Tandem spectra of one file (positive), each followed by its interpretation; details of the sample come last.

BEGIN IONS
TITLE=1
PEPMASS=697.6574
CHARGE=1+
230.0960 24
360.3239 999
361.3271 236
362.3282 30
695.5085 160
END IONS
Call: Ion formula C44H86N2NaO2+; adduct and structure open. Another ion of the same compound would help confirm this. RT 8.4 min.
Fragment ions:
360.3239: C22H43NNaO+

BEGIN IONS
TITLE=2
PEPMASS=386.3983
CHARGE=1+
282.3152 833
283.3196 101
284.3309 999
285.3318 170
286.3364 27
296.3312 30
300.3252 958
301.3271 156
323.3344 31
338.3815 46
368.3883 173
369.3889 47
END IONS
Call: Ion C24H52NO2+, likely [M+H]+ of C24H51NO2; structure open. RT 9.4 min.
Fragment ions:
282.3152: C19H40N+
284.3309: C19H42N+
300.3252: C19H42NO+
338.3815: C23H48N+
368.3883: C24H50NO+

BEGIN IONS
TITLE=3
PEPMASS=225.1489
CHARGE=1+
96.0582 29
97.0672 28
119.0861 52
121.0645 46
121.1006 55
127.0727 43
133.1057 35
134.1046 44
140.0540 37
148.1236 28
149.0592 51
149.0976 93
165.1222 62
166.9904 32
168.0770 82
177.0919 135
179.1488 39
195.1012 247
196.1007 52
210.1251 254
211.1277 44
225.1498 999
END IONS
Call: Ion formula C13H21O3+; adduct and structure open. RT 4.7 min.
Fragment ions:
119.0861: C9H11+
121.0645: C8H9O+
121.1006: C9H13+
149.0976: C10H13O+
177.0919: C11H13O2+
195.1012: C11H15O3+
210.1251: C12H18O3+•
225.1498: precursor

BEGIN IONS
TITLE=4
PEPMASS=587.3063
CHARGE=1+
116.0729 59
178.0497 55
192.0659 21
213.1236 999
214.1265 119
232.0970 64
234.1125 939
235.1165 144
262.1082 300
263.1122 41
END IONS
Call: Ion formula C30H43N4O8+; adduct and structure open. Another ion of the same compound would help confirm this. RT 4.0 min.
Fragment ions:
178.0497: C9H8NO3+
213.1236: C10H17N2O3+
232.0970: C13H14NO3+
234.1125: C13H16NO3+
262.1082: C14H16NO4+

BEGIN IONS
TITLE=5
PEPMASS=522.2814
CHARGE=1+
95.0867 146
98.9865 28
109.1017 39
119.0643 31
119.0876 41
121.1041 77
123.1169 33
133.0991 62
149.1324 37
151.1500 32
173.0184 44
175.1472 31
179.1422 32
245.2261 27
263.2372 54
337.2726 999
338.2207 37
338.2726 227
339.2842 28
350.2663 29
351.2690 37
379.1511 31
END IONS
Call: Ion formula C24H45NO9P+; adduct and structure open. Likely class: Glycerophospholipids. RT 5.6 min.
Fragment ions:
95.0867: C7H11+
263.2372: C18H31O+
337.2726: C21H37O3+

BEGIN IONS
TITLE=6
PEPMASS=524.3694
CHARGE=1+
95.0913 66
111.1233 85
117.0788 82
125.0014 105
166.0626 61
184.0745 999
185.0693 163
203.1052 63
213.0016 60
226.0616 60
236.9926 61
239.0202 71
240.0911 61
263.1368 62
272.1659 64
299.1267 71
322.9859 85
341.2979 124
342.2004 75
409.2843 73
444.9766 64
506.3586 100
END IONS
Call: Ion formula C26H55NO7P+; adduct and structure open. Likely class: Glycerophospholipids. RT 6.6 min.
Fragment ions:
125.0014: C2H6O4P+
166.0626: C5H13NO3P+
184.0745: C5H15NO4P+
185.0693: C8H11NO4+•
272.1659: C17H22NO2+
299.1267: C11H24O7P+

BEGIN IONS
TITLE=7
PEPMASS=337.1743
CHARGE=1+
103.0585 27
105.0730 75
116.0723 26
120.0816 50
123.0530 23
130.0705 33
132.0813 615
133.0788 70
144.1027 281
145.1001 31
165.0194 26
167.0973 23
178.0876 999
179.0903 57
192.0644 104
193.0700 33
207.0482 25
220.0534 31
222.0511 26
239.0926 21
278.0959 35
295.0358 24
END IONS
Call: Ion C17H25N2O5+, likely [M+H]+ of C17H24N2O5; structure open. Likely class: Carboxylic acids and derivatives. RT 2.8 min.
Fragment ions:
120.0816: C8H10N+
132.0813: C9H10N+
144.1027: C7H14NO2+
178.0876: C10H12NO2+
Ranked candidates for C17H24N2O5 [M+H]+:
0.34 CC(C)CC(NC(=O)C(Cc1ccccc1)NCC(=O)O)C(=O)O
0.66 something else

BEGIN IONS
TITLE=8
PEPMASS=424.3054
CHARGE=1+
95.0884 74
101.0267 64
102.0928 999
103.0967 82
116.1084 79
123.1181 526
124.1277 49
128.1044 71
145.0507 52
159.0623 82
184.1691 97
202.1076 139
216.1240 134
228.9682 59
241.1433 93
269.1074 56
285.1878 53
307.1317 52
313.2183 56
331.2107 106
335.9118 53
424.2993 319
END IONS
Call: Ion formula C24H42NO5+; adduct and structure open. RT 4.7 min.
Fragment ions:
102.0928: C5H12NO+
116.1084: C6H14NO+
123.1181: C9H15+
145.0507: C6H9O4+
184.1691: C11H22NO+
202.1076: C9H16NO4+
216.1240: C10H18NO4+
241.1433: C13H21O4+
313.2183: C21H29O2+

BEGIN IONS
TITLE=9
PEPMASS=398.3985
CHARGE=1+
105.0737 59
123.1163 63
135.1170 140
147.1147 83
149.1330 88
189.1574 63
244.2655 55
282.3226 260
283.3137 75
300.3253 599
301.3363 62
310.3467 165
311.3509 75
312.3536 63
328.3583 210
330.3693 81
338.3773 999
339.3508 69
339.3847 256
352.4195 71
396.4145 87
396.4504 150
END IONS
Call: Ion formula C25H52NO2+; adduct and structure open. RT 10.1 min.
Fragment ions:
123.1163: C9H15+
135.1170: C10H15+
149.1330: C11H17+
244.2655: C15H34NO+
300.3253: C19H42NO+
310.3467: C21H44N+
328.3583: C21H46NO+
338.3773: C23H48N+

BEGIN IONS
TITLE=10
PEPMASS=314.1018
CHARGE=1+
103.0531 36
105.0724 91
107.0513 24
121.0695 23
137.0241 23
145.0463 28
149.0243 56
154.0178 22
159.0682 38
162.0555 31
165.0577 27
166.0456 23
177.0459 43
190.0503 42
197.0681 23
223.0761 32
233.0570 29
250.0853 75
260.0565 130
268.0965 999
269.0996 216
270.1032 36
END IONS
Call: Ion C17H16NO5+, likely [M+H]+ of C17H15NO5; structure open. Likely class: Carboxylic acids and derivatives. RT 3.6 min.
Fragment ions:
149.0243: C8H5O3+
190.0503: C10H8NO3+
260.0565: C13H10NO5+
268.0965: C16H14NO3+
Ranked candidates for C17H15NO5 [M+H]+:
0.19 O=C(O)C(Cc1ccccc1)N1Cc2c(O)cc(O)cc2C1=O (in silico)
0.81 something else

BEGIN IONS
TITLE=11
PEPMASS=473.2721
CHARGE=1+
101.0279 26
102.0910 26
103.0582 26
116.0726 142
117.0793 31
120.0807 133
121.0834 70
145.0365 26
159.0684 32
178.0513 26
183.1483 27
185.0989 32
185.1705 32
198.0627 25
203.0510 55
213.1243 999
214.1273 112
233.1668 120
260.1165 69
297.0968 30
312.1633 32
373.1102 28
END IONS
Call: Ion C25H37N4O5+, likely [M+H]+ of C25H36N4O5; structure open. Likely class: Polypeptides. RT 3.0 min.
Fragment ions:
120.0807: C8H10N+
213.1243: C10H17N2O3+
233.1668: C14H21N2O+
Ranked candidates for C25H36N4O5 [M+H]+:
0.11 Ile-Phe-Pro-Pro, CCC(C)C(N)C(=O)NC(Cc1ccccc1)C(=O)N1CCCC1C(=O)N1CCCC1C(=O)O
0.11 CCC(C)C(NC(=O)C(N)Cc1ccccc1)C(=O)N1CCCC1C(=O)N1CCCC1C(=O)O (in silico)
0.09 CC(C)CC(NC(=O)C(N)Cc1ccccc1)C(=O)N1CCCC1C(=O)N1CCCC1C(=O)O (in silico)
0.69 something else

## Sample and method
Species: Trachymyrmex septentrionalis fungus garden
Acquired on: maXis
Study design: Fungus garden of the leafcutter-like ant Trachymyrmex septentrionalis was deconstructed into fungus garden samples, corn flour substrate, ant trash and ants. Extracts were profiled by LC-MS/MS to map the chemistry of each component.
Sample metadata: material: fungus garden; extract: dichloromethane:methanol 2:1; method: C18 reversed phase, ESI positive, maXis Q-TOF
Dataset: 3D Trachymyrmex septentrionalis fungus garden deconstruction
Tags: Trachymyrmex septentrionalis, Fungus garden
